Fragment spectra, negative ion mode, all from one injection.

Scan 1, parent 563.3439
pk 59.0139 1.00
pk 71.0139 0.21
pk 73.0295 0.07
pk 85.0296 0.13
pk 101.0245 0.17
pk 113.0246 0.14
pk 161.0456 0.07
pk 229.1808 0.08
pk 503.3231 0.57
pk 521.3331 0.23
Ion formula C28H51O11-; adduct and structure open. Estimated probability 0.98. Energy setting: 27.5.
Assigned peaks: 59.0139 = C2H3O2-; 71.0139 = C3H3O2-; 73.0295 = C3H5O2-; 85.0296 = C4H5O2-; 101.0245 = C4H5O3-; 113.0246 = C5H5O3-; 161.0456 = C6H9O5-; 229.1808 = C13H25O3-; 503.3231 = C26H47O9- (C2H4O2 lost); 521.3331 = C26H49O10- (C2H2O lost)

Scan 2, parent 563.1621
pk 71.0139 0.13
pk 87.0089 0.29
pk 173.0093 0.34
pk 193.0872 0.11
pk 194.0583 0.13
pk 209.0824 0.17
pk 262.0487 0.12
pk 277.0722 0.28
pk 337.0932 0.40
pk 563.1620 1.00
Best ion formula, uncertain: C23H31O16-. Estimated probability 0.83. Energy setting: 27.5.
Assigned peaks: 71.0139 = C3H3O2-; 87.0089 = C3H3O3-; 173.0093 = C6H5O6-; 193.0872 = C11H13O3-; 194.0583 = C10H10O4-•; 209.0824 = C11H13O4-; 262.0487 = C13H10O6-•; 277.0722 = C14H13O6-; 337.0932 = C16H17O8-; 563.1620 = C23H31O16- (precursor)

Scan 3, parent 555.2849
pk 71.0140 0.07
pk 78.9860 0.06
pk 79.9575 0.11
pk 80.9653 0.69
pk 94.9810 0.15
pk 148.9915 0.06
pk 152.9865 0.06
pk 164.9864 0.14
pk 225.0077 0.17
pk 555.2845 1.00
Ion formula C25H47O11S-; adduct and structure open. Likely class: Glycerolipids. Estimated probability 1.00. Energy setting: 27.5.
Assigned peaks: 71.0140 = C3H3O2-; 78.9860 = CH3O2S-; 80.9653 = HO3S-; 94.9810 = CH3O3S-; 148.9915 = C4H5O4S-; 152.9865 = C3H5O5S-; 164.9864 = C4H5O5S-; 225.0077 = C6H9O7S-; 555.2845 = C25H47O11S- (precursor)

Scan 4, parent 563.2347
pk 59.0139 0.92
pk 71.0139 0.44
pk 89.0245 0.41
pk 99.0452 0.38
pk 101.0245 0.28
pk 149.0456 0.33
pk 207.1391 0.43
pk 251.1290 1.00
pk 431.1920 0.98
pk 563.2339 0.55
Likely formula C25H40O14 ([M-H]-, ion C25H39O14-). Estimated probability 0.99. Energy setting: 27.5.
Assigned peaks: 59.0139 = C2H3O2-; 71.0139 = C3H3O2-; 89.0245 = C3H5O3-; 99.0452 = C5H7O2-; 101.0245 = C4H5O3-; 149.0456 = C5H9O5-; 207.1391 = C13H19O2-; 251.1290 = C14H19O4-; 431.1920 = C20H31O10- (C5H8O4 lost); 563.2339 = C25H39O14- (precursor)

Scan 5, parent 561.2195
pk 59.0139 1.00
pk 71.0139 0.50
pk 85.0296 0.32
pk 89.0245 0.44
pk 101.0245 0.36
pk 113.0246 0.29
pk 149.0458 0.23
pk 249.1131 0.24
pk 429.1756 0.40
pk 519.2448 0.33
Likely formula C25H38O14 ([M-H]-, ion C25H37O14-). Estimated probability 0.96. Energy setting: 27.5.
Assigned peaks: 59.0139 = C2H3O2-; 71.0139 = C3H3O2-; 85.0296 = C4H5O2-; 89.0245 = C3H5O3-; 101.0245 = C4H5O3-; 113.0246 = C5H5O3-; 149.0458 = C5H9O5-; 249.1131 = C14H17O4-

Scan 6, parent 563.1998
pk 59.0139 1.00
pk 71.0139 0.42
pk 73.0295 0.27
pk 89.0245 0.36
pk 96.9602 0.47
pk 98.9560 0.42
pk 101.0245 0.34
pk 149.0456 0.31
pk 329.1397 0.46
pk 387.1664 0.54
C23H33F2N4O8S- fits the precursor and fragments; [M-H]- of C23H34F2N4O8S. Structure not assigned. Energy setting: 27.5.
Assigned peaks: 59.0139 = C2H3O2-; 71.0139 = C3H3O2-; 73.0295 = C3H5O2-; 89.0245 = C3H5O3-; 96.9602 = HO4S-; 98.9560 = FO3S-; 101.0245 = C4H5O3-; 149.0456 = C5H9O5-

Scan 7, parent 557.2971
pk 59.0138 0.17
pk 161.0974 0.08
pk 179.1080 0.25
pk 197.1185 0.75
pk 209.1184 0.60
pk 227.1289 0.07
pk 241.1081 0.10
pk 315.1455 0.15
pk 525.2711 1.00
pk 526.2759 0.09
Ion formula C28H45O11-; adduct and structure open. Estimated probability 0.97. Energy setting: 27.5.
Assigned peaks: 59.0138 = C2H3O2-; 161.0974 = C11H13O-; 179.1080 = C11H15O2-; 197.1185 = C11H17O3-; 209.1184 = C12H17O3-; 227.1289 = C12H19O4-; 241.1081 = C12H17O5-; 315.1455 = C15H23O7-; 525.2711 = C27H41O10- (CH4O lost)

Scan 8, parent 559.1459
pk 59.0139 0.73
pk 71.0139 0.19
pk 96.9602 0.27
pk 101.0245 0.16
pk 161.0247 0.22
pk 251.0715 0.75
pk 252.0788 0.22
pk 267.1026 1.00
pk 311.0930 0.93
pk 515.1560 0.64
Likely formula C27H28O13 ([M-H]-, ion C27H27O13-). Estimated probability 0.99. Energy setting: 27.5.
Assigned peaks: 59.0139 = C2H3O2-; 71.0139 = C3H3O2-; 101.0245 = C4H5O3-; 161.0247 = C9H5O3-; 251.0715 = C16H11O3-; 252.0788 = C16H12O3-•; 267.1026 = C17H15O3-; 311.0930 = C18H15O5-; 515.1560 = C26H27O11- (CO2 lost)

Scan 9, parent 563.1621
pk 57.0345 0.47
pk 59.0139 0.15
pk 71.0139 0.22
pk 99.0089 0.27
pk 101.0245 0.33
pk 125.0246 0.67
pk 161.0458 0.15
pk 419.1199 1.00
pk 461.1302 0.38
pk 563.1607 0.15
Ion formula C23H31O16-; adduct and structure open. Estimated probability 0.98. Energy setting: 27.5.
Assigned peaks: 57.0345 = C3H5O-; 59.0139 = C2H3O2-; 71.0139 = C3H3O2-; 99.0089 = C4H3O3-; 101.0245 = C4H5O3-; 125.0246 = C6H5O3-; 161.0458 = C6H9O5-; 419.1199 = C17H23O12- (C6H8O4 lost); 461.1302 = C19H25O13- (C4H6O3 lost); 563.1607 = C23H31O16- (precursor)

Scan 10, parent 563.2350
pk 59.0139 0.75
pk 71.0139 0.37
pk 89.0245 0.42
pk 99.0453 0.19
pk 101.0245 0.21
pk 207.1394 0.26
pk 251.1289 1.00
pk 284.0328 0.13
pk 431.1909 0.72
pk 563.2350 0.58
Likely formula C25H40O14 ([M-H]-, ion C25H39O14-). Estimated probability 0.98. Energy setting: 27.5.
Assigned peaks: 59.0139 = C2H3O2-; 71.0139 = C3H3O2-; 89.0245 = C3H5O3-; 99.0453 = C5H7O2-; 101.0245 = C4H5O3-; 207.1394 = C13H19O2-; 251.1289 = C14H19O4-; 284.0328 = C15H8O6-•; 563.2350 = C25H39O14- (precursor)

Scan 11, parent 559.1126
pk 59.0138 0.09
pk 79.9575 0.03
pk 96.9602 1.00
Best ion formula, uncertain: C23H27O14S-. Estimated probability 0.51. Energy setting: 27.5.
Candidates for C23H28O14S [M-H]-, with the chance of each: 0.14 paeoniflorin sulfonate, CC12CC3(OS(=O)(=O)O)OC(O1)C1(COC(=O)c4ccccc4)C3CC21OC1OC(CO)C(O)C(O)C1O; 0.86 not listed
Assigned peaks: 59.0138 = C2H3O2-; 96.9602 = HO4S-

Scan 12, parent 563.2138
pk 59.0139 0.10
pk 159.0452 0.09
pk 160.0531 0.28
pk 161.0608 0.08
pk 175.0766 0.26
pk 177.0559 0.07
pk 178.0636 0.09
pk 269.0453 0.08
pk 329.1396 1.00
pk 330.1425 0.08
Likely formula C28H36O12 ([M-H]-, ion C28H35O12-). Likely class: Lignan glycosides. Estimated probability 0.97. Energy setting: 27.5.
Candidates for C28H36O12 [M-H]-, with the chance of each: 0.19 COc1cc(CC2COC(c3ccc(OC4OC(COC(C)=O)C(O)C(O)C4O)c(OC)c3)C2CO)ccc1O; 0.81 not listed
Assigned peaks: 59.0139 = C2H3O2-; 159.0452 = C10H7O2-; 160.0531 = C10H8O2-•; 161.0608 = C10H9O2-; 175.0766 = C11H11O2-; 177.0559 = C10H9O3-; 269.0453 = C15H9O5-; 329.1396 = C19H21O5-

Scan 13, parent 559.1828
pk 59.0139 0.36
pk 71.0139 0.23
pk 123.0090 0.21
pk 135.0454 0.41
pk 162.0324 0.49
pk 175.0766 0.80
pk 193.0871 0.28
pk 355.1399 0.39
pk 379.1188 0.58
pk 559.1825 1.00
Best ion formula, uncertain: C28H31O12-. Estimated probability 0.82. Energy setting: 27.5.
Assigned peaks: 59.0139 = C2H3O2-; 71.0139 = C3H3O2-; 135.0454 = C8H7O2-; 162.0324 = C9H6O3-•; 175.0766 = C11H11O2-; 193.0871 = C11H13O3-; 355.1399 = C17H23O8-; 379.1188 = C22H19O6- (C6H12O6 lost); 559.1825 = C28H31O12- (precursor)

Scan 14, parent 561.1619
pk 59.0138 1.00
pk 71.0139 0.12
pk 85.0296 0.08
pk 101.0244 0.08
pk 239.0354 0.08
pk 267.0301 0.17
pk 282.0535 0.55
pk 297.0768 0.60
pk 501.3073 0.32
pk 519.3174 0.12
Best ion formula, uncertain: C27H29O13-. Estimated probability 0.90. Energy setting: 27.5.
Assigned peaks: 59.0138 = C2H3O2-; 71.0139 = C3H3O2-; 85.0296 = C4H5O2-; 101.0244 = C4H5O3-; 282.0535 = C16H10O5-•; 297.0768 = C17H13O5-

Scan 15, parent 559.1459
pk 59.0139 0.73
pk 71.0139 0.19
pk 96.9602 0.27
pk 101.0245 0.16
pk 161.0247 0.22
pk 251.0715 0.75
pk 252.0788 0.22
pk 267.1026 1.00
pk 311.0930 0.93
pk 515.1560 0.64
Likely formula C27H28O13 ([M-H]-, ion C27H27O13-). Estimated probability 0.99. Energy setting: 27.5.
Assigned peaks: 59.0139 = C2H3O2-; 71.0139 = C3H3O2-; 101.0245 = C4H5O3-; 161.0247 = C9H5O3-; 251.0715 = C16H11O3-; 252.0788 = C16H12O3-•; 267.1026 = C17H15O3-; 311.0930 = C18H15O5-; 515.1560 = C26H27O11- (CO2 lost)

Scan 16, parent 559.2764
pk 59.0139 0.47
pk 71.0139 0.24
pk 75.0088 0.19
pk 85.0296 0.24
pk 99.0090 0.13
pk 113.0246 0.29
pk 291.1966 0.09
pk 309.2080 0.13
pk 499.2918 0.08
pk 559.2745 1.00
Ion formula C27H43O12-; adduct and structure open. Estimated probability 1.00. Energy setting: 27.5.
Assigned peaks: 59.0139 = C2H3O2-; 71.0139 = C3H3O2-; 75.0088 = C2H3O3-; 85.0296 = C4H5O2-; 99.0090 = C4H3O3-; 113.0246 = C5H5O3-; 291.1966 = C18H27O3-; 309.2080 = C18H29O4-; 559.2745 = C27H43O12- (precursor)

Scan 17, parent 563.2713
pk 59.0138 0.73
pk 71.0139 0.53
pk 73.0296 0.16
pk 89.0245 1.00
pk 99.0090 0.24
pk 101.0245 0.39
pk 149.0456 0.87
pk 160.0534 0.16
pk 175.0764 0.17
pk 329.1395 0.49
Ion formula C26H43O13-; adduct and structure open. Estimated probability 0.99. Energy setting: 27.5.
Assigned peaks: 59.0138 = C2H3O2-; 71.0139 = C3H3O2-; 73.0296 = C3H5O2-; 89.0245 = C3H5O3-; 99.0090 = C4H3O3-; 101.0245 = C4H5O3-; 149.0456 = C5H9O5-; 160.0534 = C10H8O2-•; 175.0764 = C11H11O2-

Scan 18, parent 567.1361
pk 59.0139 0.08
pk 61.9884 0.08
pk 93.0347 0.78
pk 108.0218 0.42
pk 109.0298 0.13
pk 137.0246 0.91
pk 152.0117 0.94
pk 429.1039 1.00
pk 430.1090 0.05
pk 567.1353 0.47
Ion formula C25H27O15-; adduct and structure open. Estimated probability 0.98. Energy setting: 27.5.
Assigned peaks: 59.0139 = C2H3O2-; 93.0347 = C6H5O-; 108.0218 = C6H4O2-•; 109.0298 = C6H5O2-; 137.0246 = C7H5O3-; 152.0117 = C7H4O4-•; 429.1039 = C18H21O12- (C7H6O3 lost); 567.1353 = C25H27O15- (precursor)

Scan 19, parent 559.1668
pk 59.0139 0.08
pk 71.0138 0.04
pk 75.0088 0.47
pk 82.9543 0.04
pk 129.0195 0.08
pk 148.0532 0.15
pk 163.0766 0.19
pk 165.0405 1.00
Best ion formula, uncertain: C24H31O15-. Estimated probability 0.51. Energy setting: 27.5.
Assigned peaks: 59.0139 = C2H3O2-; 75.0088 = C2H3O3-; 129.0195 = C5H5O4-; 148.0532 = C9H8O2-•; 163.0766 = C10H11O2-; 165.0405 = C5H9O6-

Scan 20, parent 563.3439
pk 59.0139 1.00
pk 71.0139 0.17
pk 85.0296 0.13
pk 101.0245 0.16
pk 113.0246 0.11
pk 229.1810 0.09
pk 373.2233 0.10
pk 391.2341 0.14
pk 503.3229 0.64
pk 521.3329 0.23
Ion formula C28H51O11-; adduct and structure open. Estimated probability 0.98. Energy setting: 27.5.
Assigned peaks: 59.0139 = C2H3O2-; 71.0139 = C3H3O2-; 85.0296 = C4H5O2-; 101.0245 = C4H5O3-; 113.0246 = C5H5O3-; 229.1810 = C13H25O3-; 373.2233 = C19H33O7- (C9H18O4 lost); 391.2341 = C19H35O8- (C9H16O3 lost); 503.3229 = C26H47O9- (C2H4O2 lost); 521.3329 = C26H49O10- (C2H2O lost)

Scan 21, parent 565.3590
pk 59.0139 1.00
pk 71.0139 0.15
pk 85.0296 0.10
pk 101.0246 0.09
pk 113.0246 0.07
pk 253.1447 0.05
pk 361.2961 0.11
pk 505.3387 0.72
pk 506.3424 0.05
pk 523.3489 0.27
Ion formula C28H53O11-; adduct and structure open. Likely class: Fatty Acyls. Estimated probability 0.98. Energy setting: 27.5.
Assigned peaks: 59.0139 = C2H3O2-; 71.0139 = C3H3O2-; 85.0296 = C4H5O2-; 101.0246 = C4H5O3-; 113.0246 = C5H5O3-; 253.1447 = C14H21O4-; 361.2961 = C20H41O5-; 505.3387 = C26H49O9- (C2H4O2 lost); 523.3489 = C26H51O10- (C2H2O lost)

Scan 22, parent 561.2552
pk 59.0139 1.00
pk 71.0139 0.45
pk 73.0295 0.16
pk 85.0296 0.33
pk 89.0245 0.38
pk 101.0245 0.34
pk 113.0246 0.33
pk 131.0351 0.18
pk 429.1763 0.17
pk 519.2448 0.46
Ion formula C26H41O13-; adduct and structure open. Estimated probability 0.99. Energy setting: 27.5.
Assigned peaks: 59.0139 = C2H3O2-; 71.0139 = C3H3O2-; 73.0295 = C3H5O2-; 85.0296 = C4H5O2-; 89.0245 = C3H5O3-; 101.0245 = C4H5O3-; 113.0246 = C5H5O3-; 131.0351 = C5H7O4-; 429.1763 = C20H29O10- (C6H12O3 lost); 519.2448 = C24H39O12- (C2H2O lost)

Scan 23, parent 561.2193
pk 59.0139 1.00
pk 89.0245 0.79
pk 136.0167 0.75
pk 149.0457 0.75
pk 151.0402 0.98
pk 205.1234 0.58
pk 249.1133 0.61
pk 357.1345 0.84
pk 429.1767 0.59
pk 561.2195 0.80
Likely formula C25H38O14 ([M-H]-, ion C25H37O14-). Estimated probability 0.95. Energy setting: 27.5.
Assigned peaks: 59.0139 = C2H3O2-; 89.0245 = C3H5O3-; 136.0167 = C7H4O3-•; 149.0457 = C5H9O5-; 151.0402 = C8H7O3-; 205.1234 = C13H17O2-; 249.1133 = C14H17O4-; 429.1767 = C20H29O10- (C5H8O4 lost); 561.2195 = C25H37O14- (precursor)

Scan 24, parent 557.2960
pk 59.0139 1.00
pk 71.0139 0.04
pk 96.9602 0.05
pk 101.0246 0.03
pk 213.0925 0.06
Level 3: related to the [M-H]- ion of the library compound, C=C1C(OC2OC(CO)C(O)C(O)C2O)CC2C(C)(C)C(O)CCC2(C)C1CCC(C)=CCOC(=O)CC(=O)O, with -C (-12.0000 Da). Formula C28H46O11, [M-H]-. The formula is firmer than the structure. Energy setting: 27.5.
Assigned peaks: 59.0139 = C2H3O2-; 71.0139 = C3H3O2-; 101.0246 = C4H5O3-

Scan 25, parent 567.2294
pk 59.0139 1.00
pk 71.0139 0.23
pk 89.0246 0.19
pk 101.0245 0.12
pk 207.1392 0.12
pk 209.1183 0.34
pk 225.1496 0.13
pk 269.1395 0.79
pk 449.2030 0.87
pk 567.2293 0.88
C24H39O15- fits the precursor and fragments; [M+HCOO]- of C23H38O13. Structure not assigned. Energy setting: 27.5.
Assigned peaks: 59.0139 = C2H3O2-; 71.0139 = C3H3O2-; 89.0246 = C3H5O3-; 101.0245 = C4H5O3-; 207.1392 = C13H19O2-; 209.1183 = C12H17O3-; 225.1496 = C13H21O3-; 269.1395 = C14H21O5-; 449.2030 = C20H33O11- (C4H6O4 lost); 567.2293 = C24H39O15- (precursor)

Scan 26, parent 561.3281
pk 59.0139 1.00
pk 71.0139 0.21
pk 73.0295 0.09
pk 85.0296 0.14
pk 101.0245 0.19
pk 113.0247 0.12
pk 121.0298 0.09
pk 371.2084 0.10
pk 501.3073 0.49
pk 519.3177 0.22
Ion formula C28H49O11-; adduct and structure open. Estimated probability 0.97. Energy setting: 27.5.
Assigned peaks: 59.0139 = C2H3O2-; 71.0139 = C3H3O2-; 73.0295 = C3H5O2-; 85.0296 = C4H5O2-; 101.0245 = C4H5O3-; 113.0247 = C5H5O3-; 121.0298 = C7H5O2-; 371.2084 = C19H31O7- (C9H18O4 lost); 501.3073 = C26H45O9- (C2H4O2 lost); 519.3177 = C26H47O10- (C2H2O lost)

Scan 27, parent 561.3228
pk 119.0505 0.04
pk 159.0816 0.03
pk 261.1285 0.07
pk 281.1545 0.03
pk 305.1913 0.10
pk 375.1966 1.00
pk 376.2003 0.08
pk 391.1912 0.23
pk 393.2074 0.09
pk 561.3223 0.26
Best ion formula, uncertain: C35H45O6-. Estimated probability 0.83. Energy setting: 27.5.
Assigned peaks: 261.1285 = C19H17O-; 305.1913 = C22H25O-; 375.1966 = C25H27O3- (C10H18O3 lost); 391.1912 = C25H27O4- (C10H18O2 lost); 393.2074 = C25H29O4- (C10H16O2 lost); 561.3223 = C35H45O6- (precursor)

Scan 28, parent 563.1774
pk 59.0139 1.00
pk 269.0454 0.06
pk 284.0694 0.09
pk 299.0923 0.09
Ion formula C27H31O13-; adduct and structure open. Estimated probability 0.97. Energy setting: 27.5.
Assigned peaks: 59.0139 = C2H3O2-; 269.0454 = C15H9O5-; 299.0923 = C17H15O5-

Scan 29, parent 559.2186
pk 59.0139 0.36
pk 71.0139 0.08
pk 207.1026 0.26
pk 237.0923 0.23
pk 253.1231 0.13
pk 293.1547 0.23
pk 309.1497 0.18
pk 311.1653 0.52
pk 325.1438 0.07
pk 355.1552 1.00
Likely formula C29H36O11 ([M-H]-, ion C29H35O11-). Estimated probability 0.87. Energy setting: 27.5.
Assigned peaks: 59.0139 = C2H3O2-; 71.0139 = C3H3O2-; 207.1026 = C12H15O3-; 237.0923 = C16H13O2-; 253.1231 = C17H17O2-; 293.1547 = C20H21O2-; 309.1497 = C20H21O3-; 311.1653 = C20H23O3-; 355.1552 = C21H23O5-

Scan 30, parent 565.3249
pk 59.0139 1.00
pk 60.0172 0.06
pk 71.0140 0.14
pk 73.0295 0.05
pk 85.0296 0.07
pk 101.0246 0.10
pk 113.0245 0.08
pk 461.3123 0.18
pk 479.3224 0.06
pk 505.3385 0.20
Likely formula C27H50O12 ([M-H]-, ion C27H49O12-). Estimated probability 0.94. Energy setting: 27.5.
Assigned peaks: 59.0139 = C2H3O2-; 71.0140 = C3H3O2-; 73.0295 = C3H5O2-; 85.0296 = C4H5O2-; 101.0246 = C4H5O3-; 113.0245 = C5H5O3-; 461.3123 = C24H45O8- (C3H4O4 lost); 479.3224 = C24H47O9- (C3H2O3 lost)

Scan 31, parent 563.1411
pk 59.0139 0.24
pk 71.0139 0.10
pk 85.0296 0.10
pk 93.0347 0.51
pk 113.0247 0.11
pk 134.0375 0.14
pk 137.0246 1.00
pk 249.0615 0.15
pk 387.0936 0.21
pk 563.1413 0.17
Likely formula C26H28O14 ([M-H]-, ion C26H27O14-). Estimated probability 1.00. Energy setting: 27.5.
Assigned peaks: 59.0139 = C2H3O2-; 71.0139 = C3H3O2-; 85.0296 = C4H5O2-; 93.0347 = C6H5O-; 113.0247 = C5H5O3-; 134.0375 = C8H6O2-•; 137.0246 = C7H5O3-; 249.0615 = C9H13O8-; 387.0936 = C16H19O11- (C10H8O3 lost); 563.1413 = C26H27O14- (precursor)

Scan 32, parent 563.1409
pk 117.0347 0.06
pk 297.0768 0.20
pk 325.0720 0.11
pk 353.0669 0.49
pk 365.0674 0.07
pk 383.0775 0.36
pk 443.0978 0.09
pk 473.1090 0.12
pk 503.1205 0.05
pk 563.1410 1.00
Ion formula C26H27O14-; adduct and structure open. Estimated probability 1.00. Energy setting: 27.5.
Assigned peaks: 117.0347 = C8H5O-; 297.0768 = C17H13O5-; 325.0720 = C18H13O6-; 353.0669 = C19H13O7-; 365.0674 = C20H13O7- (C6H14O7 lost); 383.0775 = C20H15O8- (C6H12O6 lost); 443.0978 = C22H19O10- (C4H8O4 lost); 473.1090 = C23H21O11- (C3H6O3 lost); 503.1205 = C24H23O12- (C2H4O2 lost); 563.1410 = C26H27O14- (precursor)

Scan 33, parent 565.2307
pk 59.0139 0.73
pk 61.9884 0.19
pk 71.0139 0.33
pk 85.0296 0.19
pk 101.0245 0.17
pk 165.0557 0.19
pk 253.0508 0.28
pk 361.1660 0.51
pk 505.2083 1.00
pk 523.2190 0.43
Ion formula C28H37O12-; adduct and structure open. Estimated probability 1.00. Energy setting: 27.5.
Assigned peaks: 59.0139 = C2H3O2-; 71.0139 = C3H3O2-; 85.0296 = C4H5O2-; 101.0245 = C4H5O3-; 165.0557 = C9H9O3-; 253.0508 = C15H9O4-; 361.1660 = C20H25O6-; 505.2083 = C26H33O10- (C2H4O2 lost); 523.2190 = C26H35O11- (C2H2O lost)

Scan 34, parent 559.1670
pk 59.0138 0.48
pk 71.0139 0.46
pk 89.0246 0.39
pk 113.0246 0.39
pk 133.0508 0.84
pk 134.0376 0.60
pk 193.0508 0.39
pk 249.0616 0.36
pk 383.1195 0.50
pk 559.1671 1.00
Best ion formula, uncertain: C24H31O15-. Estimated probability 0.86. Energy setting: 27.5.
Assigned peaks: 59.0138 = C2H3O2-; 71.0139 = C3H3O2-; 89.0246 = C3H5O3-; 113.0246 = C5H5O3-; 133.0508 = C5H9O4-; 134.0376 = C8H6O2-•; 193.0508 = C10H9O4-; 249.0616 = C9H13O8-; 383.1195 = C14H23O12- (C10H8O3 lost); 559.1671 = C24H31O15- (precursor)

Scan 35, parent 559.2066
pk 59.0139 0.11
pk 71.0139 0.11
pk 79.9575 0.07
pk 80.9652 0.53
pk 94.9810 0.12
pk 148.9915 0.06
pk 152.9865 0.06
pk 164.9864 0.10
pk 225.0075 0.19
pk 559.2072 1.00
Likely formula C22H40O14S ([M-H]-, ion C22H39O14S-). Estimated probability 0.93. Energy setting: 27.5.
Assigned peaks: 59.0139 = C2H3O2-; 71.0139 = C3H3O2-; 80.9652 = HO3S-; 94.9810 = CH3O3S-; 148.9915 = C4H5O4S-; 152.9865 = C3H5O5S-; 164.9864 = C4H5O5S-; 225.0075 = C6H9O7S-; 559.2072 = C22H39O14S- (precursor)

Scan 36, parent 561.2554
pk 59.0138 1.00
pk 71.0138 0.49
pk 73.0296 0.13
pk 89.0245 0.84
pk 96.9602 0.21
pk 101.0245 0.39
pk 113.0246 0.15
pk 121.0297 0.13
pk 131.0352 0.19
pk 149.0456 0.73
Ion formula C26H41O13-; adduct and structure open. Estimated probability 0.99. Energy setting: 27.5.
Assigned peaks: 59.0138 = C2H3O2-; 71.0138 = C3H3O2-; 73.0296 = C3H5O2-; 89.0245 = C3H5O3-; 101.0245 = C4H5O3-; 113.0246 = C5H5O3-; 121.0297 = C7H5O2-; 131.0352 = C5H7O4-; 149.0456 = C5H9O5-

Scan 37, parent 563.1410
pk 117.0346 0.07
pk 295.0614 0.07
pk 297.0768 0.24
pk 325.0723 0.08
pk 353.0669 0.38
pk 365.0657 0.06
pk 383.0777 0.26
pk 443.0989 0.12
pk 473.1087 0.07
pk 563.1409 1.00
O=c1cc(-c2ccc(O)cc2)oc2c(C3OC(CO)C(O)C(O)C3O)c(O)c(C3OC(CO)C(O)C3O)c(O)c12 or a close isomer (C26H28O14, [M-H]-). Estimated probability 1.00. Energy setting: 27.5.
Candidates for C26H28O14 [M-H]-, with the chance of each: 0.14 Schaftoside, O=c1cc(-c2ccc(O)cc2)oc2c(C3OCC(O)C(O)C3O)c(O)c(C3OC(CO)C(O)C(O)C3O)c(O)c12; 0.11 Isoschaftoside, O=c1cc(-c2ccc(O)cc2)oc2c(C3OC(CO)C(O)C(O)C3O)c(O)c(C3OCC(O)C(O)C3O)c(O)c12; 0.05 Apigenin 6-C-glucoside 8-C-arabinoside, O=c1cc(-c2ccc(O)cc2)oc2c(C3OC(CO)C(O)C3O)c(O)c(C3OC(CO)C(O)C(O)C3O)c(O)c12; 0.03 O=c1cc(-c2ccc(O)cc2)oc2c(C3OC(CO)C(O)C(O)C3O)c(O)c(C3OC(CO)C(O)C3O)c(O)c12; 0.67 not listed
Assigned peaks: 117.0346 = C8H5O-; 295.0614 = C17H11O5-; 297.0768 = C17H13O5-; 325.0723 = C18H13O6-; 353.0669 = C19H13O7-; 383.0777 = C20H15O8- (C6H12O6 lost); 443.0989 = C22H19O10- (C4H8O4 lost); 473.1087 = C23H21O11- (C3H6O3 lost); 563.1409 = C26H27O14- (precursor)

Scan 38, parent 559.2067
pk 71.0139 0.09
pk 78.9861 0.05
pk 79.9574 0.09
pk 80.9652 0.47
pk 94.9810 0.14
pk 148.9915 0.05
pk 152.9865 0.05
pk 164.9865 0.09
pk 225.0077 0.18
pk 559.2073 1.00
Likely formula C22H40O14S ([M-H]-, ion C22H39O14S-). Estimated probability 0.93. Energy setting: 27.5.
Assigned peaks: 71.0139 = C3H3O2-; 78.9861 = CH3O2S-; 80.9652 = HO3S-; 94.9810 = CH3O3S-; 148.9915 = C4H5O4S-; 152.9865 = C3H5O5S-; 164.9865 = C4H5O5S-; 225.0077 = C6H9O7S-; 559.2073 = C22H39O14S- (precursor)

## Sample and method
Source given for the study: Amorpha fruticosa
Instrument: Q Exactive
Data set: Reference metabolome of Amorpha fruticosa, several tissues, redundant spectra removed
